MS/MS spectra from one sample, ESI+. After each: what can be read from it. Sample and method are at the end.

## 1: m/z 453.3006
165.0915 100 C10H13O2+
95.0857 24 C7H11+
81.0702 24 C6H9+
93.0701 18 C7H9+
205.1230 18 C13H17O2+
203.1077 17 C13H15O2+
109.1016 16 C8H13+
121.1017 15 C9H13+
123.1173 12 C9H15+
107.0858 12 C8H11+
164.0837 12 C10H12O2+•
86.0967 10
133.1018 8 C10H13+
191.1075 8 C12H15O2+
135.1174 8 C10H15+
161.1328 8 C12H17+
147.1174 7 C11H15+
119.0860 7 C9H11+
Result: Level 4: C29H40O4 | [M+H]+. tR 338 s.

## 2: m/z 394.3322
86.0966 100 C5H12N+
132.1025 70 C6H14NO2+
169.0265 30
113.0002 22
95.0857 10 C7H11+
81.0702 9 C6H9+
69.0703 9 C5H9+
89.0599 8
83.0858 8 C6H11+
57.0704 7 C4H9+
67.0547 6 C5H7+
71.0859 6 C5H11+
97.1014 5 C7H13+
109.1015 5 C8H13+
87.1000 5
100.0759 4
57.0341 4
133.1059 4
Result: [M+H]+ of C24H43NO3. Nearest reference: FA 18:2 amide of leucine; the fit is partial. The chain is known only by its carbons and double bonds. Belongs to N-acyl amide. tR 338 s.

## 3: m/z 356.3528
338.3423 100 C22H44NO+ loss of H2O
86.0967 62
83.0858 61 C6H11+
81.0702 60 C6H9+
95.0857 57 C7H11+
69.0703 57 C5H9+
97.1014 52 C7H13+
109.1016 41 C8H13+
57.0704 40 C4H9+
132.1025 35
71.0860 34 C5H11+
121.1016 33 C9H13+
135.1174 33 C10H15+
67.0547 32 C5H7+
105.0702 32 C8H9+
321.3157 30 C22H41O+ loss of H2O + NH3
72.0448 29
93.0701 28 C7H9+
Result: Ion formula C22H46NO2+; adduct and structure open. Class: Fatty Acyls. Estimated probability 1.00. tR 338 s.

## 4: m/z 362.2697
179.1436 100 C12H19O+
362.2693 31 C22H36NO3+ (precursor)
81.0702 28 C6H9+
123.0809 24 C8H11O+
95.0858 23 C7H11+
109.1016 21 C8H13+
69.0703 19 C5H9+
149.1329 19 C11H17+
208.1341 18 C12H18NO2+
93.0701 18 C7H9+
107.0859 17 C8H11+
121.1017 14 C9H13+
67.0547 13 C5H7+
119.0860 12 C9H11+
57.0705 11 C4H9+
75.0445 11 C3H7O2+
97.1015 11 C7H13+
123.1173 11 C9H15+
Result: Ion formula C22H36NO3+; adduct and structure open. Estimated probability 1.00. tR 339 s.

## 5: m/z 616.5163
279.2321 100 C18H31O2+
95.0856 83 C7H11+
81.0701 79 C6H9+
109.1015 54 C8H13+
297.2427 44 C18H33O3+
121.1015 39 C9H13+
67.0546 36 C5H7+
135.1173 35 C10H15+
217.1953 34 C16H25+
235.2058 33 C16H27O+
123.1172 33 C9H15+
97.1013 33 C7H13+
83.0857 29 C6H11+
261.2216 29 C18H29O+
69.0702 28 C5H9+
161.1326 24 C12H17+
147.1172 23 C11H15+
285.2426 21 C17H33O3+
Result: Likely formula C35H66O7 ([M+NH4]+, ion C35H70NO7+). Class: Fatty Acyls. Estimated probability 0.98. tR 339 s.

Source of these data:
Species: Mus musculus
Mass spectrometer: Q-Exactive
Preparation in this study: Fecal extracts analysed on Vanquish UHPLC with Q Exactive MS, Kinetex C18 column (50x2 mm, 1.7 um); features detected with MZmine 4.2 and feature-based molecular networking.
Material: feces
Genotype: Apoe knockout
Project: ApoEKO IHC mousegut
